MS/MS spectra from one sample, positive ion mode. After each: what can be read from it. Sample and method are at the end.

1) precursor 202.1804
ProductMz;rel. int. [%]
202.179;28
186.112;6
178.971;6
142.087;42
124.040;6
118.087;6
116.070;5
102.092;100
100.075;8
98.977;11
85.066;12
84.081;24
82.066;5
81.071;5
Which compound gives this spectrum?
The ion is C11H24NO2+. (p = 1.00). Retention time: 0.3 min.
Chance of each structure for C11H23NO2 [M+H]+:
4-Hydroxy-1-(2-hydroxyethyl)-2,2,6,6-tetramethylpiperidine, CC1(C)CC(O)CC(C)(C)N1CCO: 0.33
1-(1-hydroxyethyl)-2,2,6,6-tetramethylpiperidin-4-ol, CC(O)N1C(C)(C)CC(O)CC1(C)C: 0.04
something else: 0.63

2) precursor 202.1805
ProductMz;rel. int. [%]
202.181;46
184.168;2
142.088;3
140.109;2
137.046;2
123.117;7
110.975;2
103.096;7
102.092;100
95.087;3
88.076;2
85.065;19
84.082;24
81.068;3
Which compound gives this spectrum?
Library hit: 4-Hydroxy-1-(2-hydroxyethyl)-2,2,6,6-tetramethylpiperidine; C11H23NO2; [M+H]+; C1(C)(C)CC(O)CC(C)(C)N1CCO. Retention time: 0.3 min.

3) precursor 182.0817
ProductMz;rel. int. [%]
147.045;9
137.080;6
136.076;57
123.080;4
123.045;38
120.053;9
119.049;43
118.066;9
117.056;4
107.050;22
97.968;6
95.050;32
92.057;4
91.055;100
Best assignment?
Tyrosine, C9H11NO3, [M+H]+, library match (level 2). SMILES NC(Cc1ccc(O)cc1)C(=O)O Ambiguous: 3-Hydroxyphenylalanine (NC(Cc1cccc(O)c1)C(=O)O) fits too. Compound class: Carboxylic acids and derivatives. Retention time: 0.4 min.

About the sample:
Species: Rhinoceros unicornis
MS platform: maXis
Study design: Fecal extracts from rhinoceros were analysed by LC-MS/MS before and after fecal microbiota transplant (FMT).
Material: feces
Method: maXis C18 UHPLC positive
Extract: methanol
Title: SD Zoo - Rhino FMT - Maxis
Keywords: Rhino, fecal
